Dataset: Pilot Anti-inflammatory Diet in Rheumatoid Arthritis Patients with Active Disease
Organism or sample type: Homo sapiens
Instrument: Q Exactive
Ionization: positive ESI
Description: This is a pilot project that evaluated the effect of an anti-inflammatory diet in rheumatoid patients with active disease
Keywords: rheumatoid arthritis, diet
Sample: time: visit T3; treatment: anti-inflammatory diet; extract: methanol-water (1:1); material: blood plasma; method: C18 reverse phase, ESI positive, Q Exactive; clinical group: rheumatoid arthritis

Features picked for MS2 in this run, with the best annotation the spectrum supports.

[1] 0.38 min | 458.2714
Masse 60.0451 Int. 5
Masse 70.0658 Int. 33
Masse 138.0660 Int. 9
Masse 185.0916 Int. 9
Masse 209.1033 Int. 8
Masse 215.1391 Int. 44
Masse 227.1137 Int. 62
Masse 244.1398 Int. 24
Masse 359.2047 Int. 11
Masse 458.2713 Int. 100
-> Likely formula C19H35N7O6 ([M+H]+, ion C19H36N7O6+). Confidence 0.96.
Peaks:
60.0451 = C2H6NO+
70.0658 = C4H8N+
138.0660 = C6H8N3O+
185.0916 = C8H13N2O3+
209.1033 = C9H13N4O2+
215.1391 = C10H19N2O3+
227.1137 = C9H15N4O3+
244.1398 = C9H18N5O3+
359.2047 = C14H27N6O5+
458.2713 = C19H36N7O6+ (precursor)
Structure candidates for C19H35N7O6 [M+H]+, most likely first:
0.20 CC(C)C(NC(=O)C1CCCN1C(=O)C(CCCNC(=N)N)NC(=O)C(N)CO)C(=O)O (in silico)
0.80 other

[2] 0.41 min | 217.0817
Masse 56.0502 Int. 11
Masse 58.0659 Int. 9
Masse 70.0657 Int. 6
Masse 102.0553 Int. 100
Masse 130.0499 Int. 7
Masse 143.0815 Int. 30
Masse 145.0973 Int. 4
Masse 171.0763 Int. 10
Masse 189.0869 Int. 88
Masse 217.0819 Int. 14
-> Likely formula C8H12N2O5 ([M+H]+, ion C8H13N2O5+). Class: Carboxylic acids and derivatives. Confidence 0.80.
Peaks:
56.0502 = C3H6N+
58.0659 = C3H8N+
70.0657 = C4H8N+
102.0553 = C4H8NO2+
130.0499 = C5H8NO3+
143.0815 = C6H11N2O2+
145.0973 = C6H13N2O2+
171.0763 = C7H11N2O3+
189.0869 = C7H13N2O4+
217.0819 = C8H13N2O5+ (precursor)
Structure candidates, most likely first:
0.29 2-[4-(carboxymethyl)-3-oxopiperazin-1-yl]acetic acid, O=C(O)CN1CCN(CC(=O)O)C(=O)C1 as [M+H]+
0.18 Ethylenediaminetriacetic acid, O=C(O)CNCCN(CC(=O)O)CC(=O)O as [M+H-H2O]+
0.53 other

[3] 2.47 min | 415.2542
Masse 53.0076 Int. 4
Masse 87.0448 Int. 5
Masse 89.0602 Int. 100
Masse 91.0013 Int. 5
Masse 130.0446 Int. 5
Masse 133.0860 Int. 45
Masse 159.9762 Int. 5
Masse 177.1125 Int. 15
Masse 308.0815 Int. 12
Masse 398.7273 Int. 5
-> Nonaethylene glycol, OCCOCCOCCOCCOCCOCCOCCOCCOCCO; C18H38O10, [M+H]+. No standard was run. Class: Organooxygen compounds. Confidence 0.90.
Peaks:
87.0448 = C4H7O2+
89.0602 = C4H9O2+ (*CCOCCO)
133.0860 = C6H13O3+ (*CCOCCOCCO)
177.1125 = C8H17O4+ (*CCOCCOCCOCCO)
Structure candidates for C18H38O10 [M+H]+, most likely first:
0.90 Nonaethylene glycol, OCCOCCOCCOCCOCCOCCOCCOCCOCCO
0.10 other

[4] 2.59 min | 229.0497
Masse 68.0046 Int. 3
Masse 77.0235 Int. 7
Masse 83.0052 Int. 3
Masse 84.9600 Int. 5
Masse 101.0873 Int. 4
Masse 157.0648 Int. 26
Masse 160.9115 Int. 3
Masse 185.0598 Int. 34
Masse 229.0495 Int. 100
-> Likely formula C13H8O4 ([M+H]+, ion C13H9O4+). Confidence 0.95.
Peaks:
157.0648 = C11H9O+
185.0598 = C12H9O2+
229.0495 = C13H9O4+ (precursor)
Structure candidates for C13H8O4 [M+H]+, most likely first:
0.46 Urolithin, O=c1oc2cc(O)ccc2c2ccc(O)cc12
0.04 8-methylpyrano[3,2-g]chromene-2,6-dione, Cc1cc(=O)c2cc3ccc(=O)oc3cc2o1
0.04 8,9-dihydroxybenzo[c]chromen-6-one, O=c1oc2ccccc2c2cc(O)c(O)cc12
0.46 other

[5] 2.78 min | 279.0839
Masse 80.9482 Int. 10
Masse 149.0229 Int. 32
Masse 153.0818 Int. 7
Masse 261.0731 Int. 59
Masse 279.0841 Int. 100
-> Composition C12H16NaO6+; not identified further. Confidence 0.96.
Peaks:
149.0229 = C8H5O3+
261.0731 = C12H14NaO5+
279.0841 = C12H16NaO6+ (precursor)

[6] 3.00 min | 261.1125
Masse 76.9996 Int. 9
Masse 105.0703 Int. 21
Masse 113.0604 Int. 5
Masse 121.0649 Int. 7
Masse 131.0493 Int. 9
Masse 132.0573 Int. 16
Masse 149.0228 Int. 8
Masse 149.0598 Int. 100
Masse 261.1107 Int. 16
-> Composition C15H17O4+; not identified further. Class: Prenol lipids. Confidence 1.00.
Peaks:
105.0703 = C8H9+
113.0604 = C6H9O2+
121.0649 = C8H9O+
131.0493 = C9H7O+
132.0573 = C9H8O+•
149.0228 = C8H5O3+
149.0598 = C9H9O2+
261.1107 = C15H17O4+ (precursor)

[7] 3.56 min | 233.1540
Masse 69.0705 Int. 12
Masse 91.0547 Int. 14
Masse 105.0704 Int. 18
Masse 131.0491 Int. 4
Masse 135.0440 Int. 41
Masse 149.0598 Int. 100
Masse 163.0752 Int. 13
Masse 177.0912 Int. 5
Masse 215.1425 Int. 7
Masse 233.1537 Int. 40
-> Composition C15H21O2+; not identified further. Class: Prenol lipids. Confidence 1.00.
Peaks:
69.0705 = C5H9+
91.0547 = C7H7+
105.0704 = C8H9+
131.0491 = C9H7O+
135.0440 = C8H7O2+
149.0598 = C9H9O2+
163.0752 = C10H11O2+
177.0912 = C11H13O2+
215.1425 = C15H19O+
233.1537 = C15H21O2+ (precursor)

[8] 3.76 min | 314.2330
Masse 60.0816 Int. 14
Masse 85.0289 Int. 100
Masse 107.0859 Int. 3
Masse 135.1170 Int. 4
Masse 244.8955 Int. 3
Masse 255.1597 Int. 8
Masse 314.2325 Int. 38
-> Fragments are those of a acylcarnitine. Mass fits CAR 10:1, C17H31NO4, as [M+H]+.
Peaks:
60.0816 = C3H10N+
85.0289 = C4H5O2+
255.1597 = C14H23O4+
314.2325 = C17H32NO4+ (precursor)

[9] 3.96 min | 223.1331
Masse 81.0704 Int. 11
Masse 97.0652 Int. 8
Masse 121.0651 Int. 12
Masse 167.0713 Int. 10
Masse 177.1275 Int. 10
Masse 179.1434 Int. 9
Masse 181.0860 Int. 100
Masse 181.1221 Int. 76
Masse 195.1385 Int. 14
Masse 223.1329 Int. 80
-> Composition C13H19O3+; not identified further. Confidence 1.00.
Peaks:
81.0704 = C6H9+
97.0652 = C6H9O+
121.0651 = C8H9O+
167.0713 = C9H11O3+
177.1275 = C12H17O+
179.1434 = C12H19O+
181.0860 = C10H13O3+
181.1221 = C11H17O2+
195.1385 = C12H19O2+
223.1329 = C13H19O3+ (precursor)

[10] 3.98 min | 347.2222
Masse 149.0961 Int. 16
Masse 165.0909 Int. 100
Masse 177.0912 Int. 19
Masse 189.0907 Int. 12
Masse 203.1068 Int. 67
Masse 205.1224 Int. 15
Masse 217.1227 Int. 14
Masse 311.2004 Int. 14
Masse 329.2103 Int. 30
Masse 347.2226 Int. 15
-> Likely formula C21H30O4 ([M+H]+, ion C21H31O4+). Confidence 0.94.
Peaks:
149.0961 = C10H13O+
165.0909 = C10H13O2+
177.0912 = C11H13O2+
189.0907 = C12H13O2+
203.1068 = C13H15O2+
205.1224 = C13H17O2+
217.1227 = C14H17O2+
311.2004 = C21H27O2+
347.2226 = C21H31O4+ (precursor)
Structure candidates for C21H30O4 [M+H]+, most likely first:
0.13 Cc1c(C)c2c(c(C)c1O)C=CC(C)(CCCC(C)CCC(=O)O)O2 (in silico)
0.87 other

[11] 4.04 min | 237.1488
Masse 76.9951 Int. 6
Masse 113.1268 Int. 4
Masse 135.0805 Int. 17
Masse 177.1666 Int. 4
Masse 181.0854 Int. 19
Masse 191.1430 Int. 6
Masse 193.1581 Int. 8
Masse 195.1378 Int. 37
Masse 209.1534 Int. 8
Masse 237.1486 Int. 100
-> Composition C14H21O3+; not identified further. Confidence 0.99.
Peaks:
135.0805 = C9H11O+
181.0854 = C10H13O3+
191.1430 = C13H19O+
193.1581 = C13H21O+
195.1378 = C12H19O2+
209.1534 = C13H21O2+
237.1486 = C14H21O3+ (precursor)

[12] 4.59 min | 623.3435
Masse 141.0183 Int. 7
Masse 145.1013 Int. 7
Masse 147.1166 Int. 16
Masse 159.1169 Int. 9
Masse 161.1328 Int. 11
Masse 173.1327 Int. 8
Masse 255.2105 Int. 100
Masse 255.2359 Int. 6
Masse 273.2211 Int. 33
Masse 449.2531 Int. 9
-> Likely formula C33H50O11 ([M+H]+, ion C33H51O11+). Class: Steroids and steroid derivatives. Confidence 0.92.
Peaks:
141.0183 = C6H5O4+
145.1013 = C11H13+
147.1166 = C11H15+
159.1169 = C12H15+
161.1328 = C12H17+
173.1327 = C13H17+
255.2105 = C19H27+
273.2211 = C19H29O+
449.2531 = C25H37O7+
Structure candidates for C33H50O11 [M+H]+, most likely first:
0.14 CC1C2C(CC3C4CCC5CC(OC6OC(C(=O)O)C(O)C(O)C6O)CCC5(C)C4CCC32C)OC12CCC(C(=O)O)CO2 (in silico)
0.86 other

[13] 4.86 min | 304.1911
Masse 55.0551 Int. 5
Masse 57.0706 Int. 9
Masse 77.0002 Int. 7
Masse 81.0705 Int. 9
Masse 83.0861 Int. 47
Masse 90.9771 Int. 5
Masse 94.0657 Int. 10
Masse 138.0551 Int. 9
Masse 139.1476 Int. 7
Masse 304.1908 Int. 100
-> Composition C18H26NO3+; not identified further. Class: Benzene and substituted derivatives. Confidence 1.00.
Peaks:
55.0551 = C4H7+
57.0706 = C4H9+
81.0705 = C6H9+
83.0861 = C6H11+
94.0657 = C6H8N+
138.0551 = C7H8NO2+
139.1476 = C10H19+
304.1908 = C18H26NO3+ (precursor)

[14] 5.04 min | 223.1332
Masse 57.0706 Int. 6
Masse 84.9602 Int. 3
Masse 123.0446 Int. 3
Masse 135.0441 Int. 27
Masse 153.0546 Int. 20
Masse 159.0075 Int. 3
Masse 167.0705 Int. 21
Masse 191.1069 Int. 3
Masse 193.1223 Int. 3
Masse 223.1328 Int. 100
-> Composition C13H19O3+; not identified further. Confidence 0.99.
Peaks:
57.0706 = C4H9+
123.0446 = C7H7O2+
135.0441 = C8H7O2+
153.0546 = C8H9O3+
167.0705 = C9H11O3+
191.1069 = C12H15O2+
193.1223 = C12H17O2+
223.1328 = C13H19O3+ (precursor)

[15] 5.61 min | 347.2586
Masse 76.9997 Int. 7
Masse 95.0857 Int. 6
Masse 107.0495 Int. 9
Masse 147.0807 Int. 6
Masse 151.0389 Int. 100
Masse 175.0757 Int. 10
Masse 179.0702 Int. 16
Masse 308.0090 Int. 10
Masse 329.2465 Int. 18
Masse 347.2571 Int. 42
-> Composition C22H35O3+; not identified further. Class: Benzene and substituted derivatives. Confidence 1.00.
Peaks:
95.0857 = C7H11+
107.0495 = C7H7O+
147.0807 = C10H11O+
151.0389 = C8H7O3+
175.0757 = C11H11O2+
179.0702 = C10H11O3+
347.2571 = C22H35O3+ (precursor)
Structure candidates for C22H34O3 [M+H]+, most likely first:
0.30 Ginkgolic acid, CCCCCCC=CCCCCCCCc1cccc(O)c1C(=O)O
0.70 other

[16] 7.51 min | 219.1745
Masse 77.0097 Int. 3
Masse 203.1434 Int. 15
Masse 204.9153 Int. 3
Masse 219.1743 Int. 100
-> Composition C15H23O+; not identified further. Confidence 0.98.
Peaks:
203.1434 = C14H19O+
219.1743 = C15H23O+ (precursor)

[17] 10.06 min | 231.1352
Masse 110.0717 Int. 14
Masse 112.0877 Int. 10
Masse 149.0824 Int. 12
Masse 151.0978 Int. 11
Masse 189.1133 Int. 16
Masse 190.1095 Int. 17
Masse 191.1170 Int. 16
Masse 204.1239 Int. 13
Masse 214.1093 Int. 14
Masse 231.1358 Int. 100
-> Composition C11H15N6+; not identified further. Another ion of the same compound would help confirm this. Confidence 0.95.
Peaks:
110.0717 = C5H8N3+
112.0877 = C5H10N3+
149.0824 = C7H9N4+
151.0978 = C7H11N4+
189.1133 = C10H13N4+
190.1095 = C9H12N5+
191.1170 = C9H13N5+•
204.1239 = C10H14N5+
214.1093 = C11H12N5+
231.1358 = C11H15N6+ (precursor)

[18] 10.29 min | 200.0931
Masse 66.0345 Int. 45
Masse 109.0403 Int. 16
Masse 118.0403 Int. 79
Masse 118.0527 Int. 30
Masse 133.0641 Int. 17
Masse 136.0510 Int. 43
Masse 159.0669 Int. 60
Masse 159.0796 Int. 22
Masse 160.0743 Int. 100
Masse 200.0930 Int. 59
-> Composition C10H10N5+; not identified further. Confidence 1.00.
Peaks:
66.0345 = C4H4N+
118.0403 = C6H4N3+
118.0527 = C7H6N2+•
133.0641 = C7H7N3+•
159.0669 = C8H7N4+
159.0796 = C9H9N3+•
160.0743 = C8H8N4+•
200.0930 = C10H10N5+ (precursor)
